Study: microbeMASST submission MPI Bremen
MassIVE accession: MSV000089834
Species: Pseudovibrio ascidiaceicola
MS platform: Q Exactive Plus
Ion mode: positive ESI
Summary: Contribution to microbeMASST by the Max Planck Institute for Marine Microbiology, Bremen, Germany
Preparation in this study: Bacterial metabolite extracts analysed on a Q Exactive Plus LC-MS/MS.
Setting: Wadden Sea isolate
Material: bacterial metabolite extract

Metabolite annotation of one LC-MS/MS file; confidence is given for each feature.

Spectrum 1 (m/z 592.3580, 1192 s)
57.0704 20
67.0544 43 C5H7+
69.0702 68 C5H9+
81.0700 93 C6H9+
81.9250 17
83.0856 84 C6H11+
86.0966 18
95.0855 660 C7H11+
97.1012 67 C7H13+
109.1010 32
121.1008 79 C9H13+
123.0798 24
123.1166 19
135.1163 94 C10H15+
141.0904 128 C8H13O2+
149.1310 22
159.1006 166 C8H15O3+
184.0724 505 C5H15NO4P+
184.1323 25
215.1271 33
219.2097 40
237.2201 123 C16H29O+
311.2560 35
361.7932 18
451.3396 999 C27H47O5+
527.7104 19
Assignment: Ion formula C29H55NO9P+; adduct and structure open.

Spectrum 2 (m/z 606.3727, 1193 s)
55.0547 14
57.0704 25
67.0546 172 C5H7+
69.0703 55 C5H9+
71.0494 11
81.0700 89 C6H9+
83.0857 75 C6H11+
93.0698 26
95.0854 94 C7H11+
97.1011 58 C7H13+
109.1009 482 C8H13+
111.0805 15
111.1168 31
119.0854 39
121.1008 68 C9H13+
123.1164 36
135.1163 72 C10H15+
137.0956 28
137.1322 29
149.1317 26
155.1059 124 C9H15O2+
173.1163 205 C9H17O3+
180.1374 47 C11H18NO+
184.0722 71 C5H15NO4P+
198.1485 28
219.2099 39
229.1427 43 C12H21O4+
237.2200 135 C16H29O+
278.1145 27
280.2639 12
311.2570 33
352.1522 48 C14H27NO7P+
465.3554 999 C28H49O5+
Assignment: Ion formula C30H57NO9P+; adduct and structure open.

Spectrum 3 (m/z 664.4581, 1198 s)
57.0703 439 C4H9+
71.0858 21
73.0649 16
81.0699 21
85.1011 13
87.0441 201 C4H7O2+
89.0597 999 C4H9O2+
95.0855 22
121.0644 180 C8H9O+
123.1162 11
131.0695 50 C6H11O3+
133.0853 651 C6H13O3+
147.0794 128 C10H11O+
149.0953 19
163.1114 19
165.0904 152 C10H13O2+
167.1080 11
175.0959 16
177.1113 126 C8H17O4+
184.0718 24
191.1058 44 C12H15O2+
193.1219 13
209.1152 37
233.1888 349 C16H25O+
233.2264 11
259.2038 59
277.2144 455
459.3058 13
523.4655 128
Assignment: C34H66NO11+; most likely C34H62O11 as [M+NH4]+. No structure assigned.
Ranked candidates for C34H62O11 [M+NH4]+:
  Oxtoxynol-10, CC(C)(C)CC(C)(C)c1ccc(OCCOCCOCCOCCOCCOCCOCCOCCOCCOCCO)cc1, p=0.48
  CCCCCCCCc1ccc(OCCOCCOCCOCCOCCOCCOCCOCCOCCOCCO)cc1, p=0.10
  something else, p=0.42

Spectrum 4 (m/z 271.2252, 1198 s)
55.0547 80 C4H7+
57.0704 89 C4H9+
67.0545 135 C5H7+
69.0702 385 C5H9+
71.0495 108
71.0859 27 C5H11+
81.0700 456 C6H9+
83.0856 561 C6H11+
93.0699 28 C7H9+
95.0855 999 C7H11+
97.1011 336 C7H13+
99.0803 39
107.0850 35 C8H11+
109.1010 608 C8H13+
111.1166 185 C8H15+
121.1003 186 C9H13+
123.1164 374 C9H15+
125.1321 42
133.1004 38 C10H13+
135.1162 318 C10H15+
137.1321 126 C10H17+
139.1109 26
143.1422 24
147.1161 94
149.1315 49
151.1475 102
161.1321 29
165.0578 26
175.1478 24
207.2095 226
217.1942 158 C16H25+ (loss of 3 H2O)
225.2200 48
235.2045 124 C16H27O+ (loss of 2 H2O)
271.2257 110 C16H31O3+ precursor
Assignment: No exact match. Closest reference: 8-hydroxy-8-(3-octyloxiran-2-yl)octanoic acid, CCCCCCCCC1OC1C(O)CCCCCCC(=O)O ([M+H]+ 315.2530), shifted by -44.0262 (-C2H4O). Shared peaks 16, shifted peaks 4. Likely C16H30O3, observed as [M+H]+. Treat the relationship as a lead only.

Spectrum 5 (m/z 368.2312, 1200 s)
60.9297 13
101.0596 30 C5H9O2+
106.9398 15
161.0704 303 C9H9N2O+
175.0857 22 C10H11N2O+
206.1535 26 C13H20NO+
211.9313 16
226.0968 35 C13H12N3O+
234.1486 21 C14H20NO2+
241.1200 242 C14H15N3O+•
262.8376 16
269.1145 315 C15H15N3O2+•
309.1523 30
310.1908 189 C19H24N3O+ (loss of C3H6O)
324.2066 30 C20H26N3O+ (loss of C2H4O)
325.2130 472 C20H27N3O+•
326.1846 180 C19H24N3O2+ (loss of C3H6)
336.2057 304 C21H26N3O+ (loss of CH4O)
337.2131 17
350.1826 24
350.2203 33
351.2049 99 C22H27N2O2+ (loss of NH3)
353.2069 174
368.2319 999 C22H30N3O2+ precursor
Assignment: C22H30N3O2+; most likely C22H29N3O2 as [M+H]+. No structure assigned.
Ranked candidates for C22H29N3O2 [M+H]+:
  CCCCCCCc1c(C)[nH]c(C=C2N=C(c3ccc[nH]3)C=C2O)c1OC (in silico), p=0.14
  CCCCCCCc1c(C)[nH]c(C=C2N=C(c3ccc[nH]3)C=C2OC)c1O (in silico), p=0.03
  something else, p=0.83

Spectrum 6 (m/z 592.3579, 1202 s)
50.0461 18
57.0704 19
67.0547 34
69.0703 59 C5H9+
81.0701 78 C6H9+
83.0857 128 C6H11+
95.0856 645 C7H11+
97.1009 37
109.1011 31
111.1165 20
121.1008 31
123.0802 21
123.1163 25
135.1164 66 C10H15+
137.1316 23
139.0752 25
141.0906 97 C8H13O2+
149.1322 25
149.9700 14
159.1007 151 C8H15O3+
166.1219 18
184.0726 474 C5H15NO4P+
184.1333 32
215.1266 65 C11H19O4+
219.2099 62 C16H27+
237.2203 130 C16H29O+
311.2546 32
320.1247 24
338.1358 37
451.3398 999 C27H47O5+
566.9861 16
567.0657 17
Assignment: Ion formula C29H55NO9P+; adduct and structure open. Class: Glycerophospholipids.

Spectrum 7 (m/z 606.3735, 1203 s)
55.0547 10
57.0704 14
67.0546 138 C5H7+
69.0702 50 C5H9+
71.0494 11
81.0701 98 C6H9+
83.0857 63 C6H11+
93.0698 30
95.0854 84 C7H11+
97.1010 57 C7H13+
107.0855 23
109.1010 411 C8H13+
111.0804 14
111.1167 21
119.0855 41 C9H11+
121.1009 58 C9H13+
123.1166 32
135.1162 61 C10H15+
137.0956 34
137.1317 27
149.1317 34
155.1057 149 C9H15O2+
173.1165 209 C9H17O3+
180.1375 51 C11H18NO+
184.0723 68 C5H15NO4P+
198.1484 37
219.2097 43 C16H27+
229.1426 45 C12H21O4+
237.2202 120 C16H29O+
278.1142 23
280.2629 21
296.1235 11
311.2569 54 C19H35O3+
334.1407 26
352.1495 37
465.3553 999 C28H49O5+
Assignment: Ion formula C30H57NO9P+; adduct and structure open.

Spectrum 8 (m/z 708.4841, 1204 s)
56.0502 31
57.0704 411 C4H9+
87.0009 24
87.0443 194 C4H7O2+
89.0598 999 C4H9O2+
104.0704 376
115.0864 29
121.0645 156 C8H9O+
131.0698 42 C6H11O3+
133.0853 589 C6H13O3+
147.0800 45 C10H11O+
149.0953 57 C10H13O+
155.0095 62
165.0906 129 C10H13O2+
168.1167 26
177.1108 110 C8H17O4+
209.1144 32
233.1890 326 C16H25O+
251.8807 29
259.2057 32
277.2146 441 C18H29O2+
316.6898 27
353.3044 277 C22H41O3+
362.4472 26
Assignment: Ion formula C36H70NO12+; adduct and structure open.

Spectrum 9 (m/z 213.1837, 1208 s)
55.0548 262 C4H7+
57.0340 25
57.0704 154 C4H9+
67.8818 22
69.0703 338 C5H9+
71.0859 184 C5H11+
81.0703 40
83.0857 629 C6H11+
85.0651 36
85.1013 133 C6H13+
93.0701 26
95.0856 93 C7H11+
97.0650 34
97.1012 999 C7H13+
109.1011 43 C8H13+
111.0805 28
111.1166 390 C8H15+
113.0964 23
121.1011 48
123.1168 30
125.0960 26
125.1322 116 C9H17+ (loss of C4H8O2)
129.0902 32
130.9325 38
135.1160 41 C10H15+ (loss of C3H10O2)
153.1275 29
167.1421 26
167.1786 159 C12H23+ (loss of CH2O2)
177.1276 22
177.1624 94
195.1377 32
195.1739 95 C13H23O+ (loss of H2O)
213.1843 319 C13H25O2+ precursor
Assignment: Ion formula C13H25O2+; adduct and structure open.

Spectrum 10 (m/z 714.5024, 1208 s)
57.0705 357 C4H9+
62.0397 41
67.0546 73 C5H7+
68.0823 37
69.0701 53 C5H9+
71.0858 209 C5H11+
81.0702 271 C6H9+
83.0858 63 C6H11+
85.1013 85 C6H13+
86.0965 41 C5H12N+
93.0699 242 C7H9+
95.0855 352 C7H11+
107.0854 177 C8H11+
109.1010 194 C8H13+
121.1013 76 C9H13+
131.0857 49 C10H11+
135.1169 72 C10H15+
177.1634 62 C13H21+
184.0724 859 C5H15NO4P+
191.9890 40 CH7NO8P+
239.2358 41 C16H31O+
243.2109 78 C18H27+
313.2722 999 C19H37O3+
432.2097 56
573.4827 341
Assignment: Ion formula C39H73NO8P+; adduct and structure open.

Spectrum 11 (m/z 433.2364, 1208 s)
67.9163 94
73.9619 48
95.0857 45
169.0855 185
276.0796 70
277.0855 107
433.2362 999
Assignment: Not annotated.

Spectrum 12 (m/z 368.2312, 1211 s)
66.9634 26
90.0606 30
101.0597 144 C5H9O2+
110.9838 26
119.8466 27
161.0699 253 C9H9N2O+
187.9338 33
241.1193 246
269.1136 310
309.1531 33
310.1906 187 C19H24N3O+ (loss of C3H6O)
325.2134 505 C20H27N3O+•
326.1854 46 C19H24N3O2+ (loss of C3H6)
329.2898 34
336.2048 310
351.2043 140
353.2079 201 C21H27N3O2+•
368.2317 999 C22H30N3O2+ precursor
Assignment: C22H30N3O2+; most likely C22H29N3O2 as [M+H]+. No structure assigned.
Ranked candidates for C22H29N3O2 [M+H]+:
  CCCCCCCc1c(C)[nH]c(C=C2N=C(c3ccc[nH]3)C=C2O)c1OC (in silico), p=0.14
  CCCCCCCc1c(C)[nH]c(C=C2N=C(c3ccc[nH]3)C=C2OC)c1O (in silico), p=0.03
  something else, p=0.83

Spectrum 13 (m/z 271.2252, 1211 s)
55.0547 198 C4H7+
57.0340 726 C3H5O+
57.0704 223 C4H9+
67.0546 268 C5H7+
69.0703 698 C5H9+
81.0701 677 C6H9+
83.0857 529 C6H11+
85.0649 244 C5H9O+
95.0856 999 C7H11+
97.1012 897 C7H13+
99.0805 90 C6H11O+
107.0849 69 C8H11+
109.1010 888 C8H13+
111.1168 372 C8H15+
121.1008 420 C9H13+
123.1165 606 C9H15+
125.0957 64 C8H13O+
125.1320 64 C9H17+
129.1271 96 C8H17O+
133.1009 198 C10H13+
135.1163 217 C10H15+
137.1317 385 C10H17+
139.1114 95 C9H15O+
147.1163 186 C11H15+
149.1313 68 C11H17+
151.1479 112 C11H19+
153.1265 86 C10H17O+
161.1316 161
163.1471 62
165.1268 77
207.2097 314 C15H27+ (loss of CH2O2 + H2O)
217.1939 291 C16H25+ (loss of 3 H2O)
225.2209 256 C15H29O+ (loss of CH2O2)
235.2035 94
253.2164 97 C16H29O2+ (loss of H2O)
271.2251 321 C16H31O3+ precursor
Assignment: Ion formula C16H31O3+; adduct and structure open.

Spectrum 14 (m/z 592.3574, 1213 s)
55.0547 14
67.0546 67 C5H7+
69.0702 71 C5H9+
71.0856 12
81.0700 79 C6H9+
83.0857 75 C6H11+
95.0855 628 C7H11+
97.1013 58 C7H13+
104.9634 14
107.0851 16
109.1010 21
111.1162 16
112.9154 16
121.1007 82 C9H13+
123.0802 26
123.1168 50 C9H15+
133.0842 13
135.1165 85 C10H15+
137.0093 13
141.0903 145 C8H13O2+
149.1319 18
159.1008 147 C8H15O3+
166.1225 18
184.0725 549 C5H15NO4P+
184.1326 27
215.1265 20
219.2101 57 C16H27+
237.0280 13
237.2204 106 C16H29O+
280.2616 16
311.2561 34
338.1361 28
451.3397 999 C27H47O5+
487.5432 14
Assignment: Ion formula C29H55NO9P+; adduct and structure open.

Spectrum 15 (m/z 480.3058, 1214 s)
57.0706 13
62.0605 186 C2H8NO+
69.0703 24
81.0701 26
83.0855 19
95.0856 55 C7H11+
109.1013 29
121.1013 21
123.1169 20
132.9792 15
135.1172 13
137.1318 19
155.0101 76 C3H8O5P+
163.9046 14
216.0614 16
246.0509 14
265.2519 54 C18H33O+
308.2929 113
339.2875 999 C21H39O3+
371.8410 14
Assignment: Lipid: LPE 18:1 (C23H46NO7P, [M+H]+).

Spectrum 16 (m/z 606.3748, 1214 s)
57.0705 38
67.0546 154 C5H7+
69.0702 40 C5H9+
81.0700 73 C6H9+
83.0858 75 C6H11+
89.0598 52 C4H9O2+
93.0698 20
95.0856 94 C7H11+
97.1012 75 C7H13+
99.0805 12
107.0853 21
109.1010 426 C8H13+
111.0804 23
111.1166 31
119.0853 34
121.1010 66 C9H13+
123.1166 33
133.0855 43 C6H13O3+
135.1163 68 C10H15+
137.0954 30
137.1319 13
149.1319 34
155.1059 133 C9H15O2+
173.1165 212 C9H17O3+
180.1375 48 C11H18NO+
184.0722 78 C5H15NO4P+
198.1479 33
219.2098 36
229.1423 48 C12H21O4+
237.2205 121 C16H29O+
278.1146 26
280.2624 13
311.2554 54
334.1390 27
352.1511 32
465.3554 999 C28H49O5+
Assignment: Ion formula C30H57NO9P+; adduct and structure open. Class: Glycerophospholipids.

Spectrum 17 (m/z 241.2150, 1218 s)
55.0548 70 C4H7+
57.0340 130 C3H5O+
57.0704 189 C4H9+
67.0547 57 C5H7+
69.0702 238 C5H9+
71.0495 133 C4H7O+
71.0858 48 C5H11+
81.0702 300 C6H9+
83.0858 211 C6H11+
85.0648 77 C5H9O+
93.0698 52 C7H9+
95.0858 352 C7H11+
97.1012 223 C7H13+
99.0802 65 C6H11O+
107.0851 48 C8H11+
109.1010 387 C8H13+
111.0802 36 C7H11O+
111.1167 63 C8H15+
115.0741 32
121.1006 161 C9H13+
123.1166 216 C9H15+
127.1119 38 C8H15O+
135.1163 167
137.1319 56 C10H17+
139.1112 46 C9H15O+
149.1322 158
163.1474 55 C12H19+ (loss of C3H10O2)
165.1623 40
197.2025 32
205.1945 185 C15H25+ (loss of 2 H2O)
241.2151 999 C15H29O2+ precursor
Assignment: Ion formula C15H29O2+; adduct and structure open.

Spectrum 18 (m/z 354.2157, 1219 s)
55.0547 22
57.0704 25
59.0497 220 C3H7O+
66.8934 92
69.0702 84 C5H9+
71.0858 32 C5H11+
81.0698 33 C6H9+
83.0857 105 C6H11+
87.0439 69 C4H7O2+
95.0854 52 C7H11+
97.1011 127 C7H13+
103.0752 781 C5H11O2+
109.1010 53 C8H13+
111.1166 70 C8H15+
119.0697 32
135.0540 21
135.1161 18
147.0544 208 C8H7N2O+
149.1314 18
161.0703 17
163.1332 19
175.1474 18
178.1576 22
208.1686 72 C13H22NO+
218.1531 58 C14H20NO+
227.1042 31
255.0990 392 C14H13N3O2+•
256.1078 17
308.8999 20
309.1938 81
311.1994 28
326.2210 77 C20H28N3O+ (loss of CO)
336.2051 116 C21H26N3O+ (loss of H2O)
337.1895 121 C21H25N2O2+ (loss of NH3)
339.1903 22
354.2155 999 C21H28N3O2+ precursor
Assignment: C21H28N3O2+; most likely C21H27N3O2 as [M+H]+. No structure assigned.
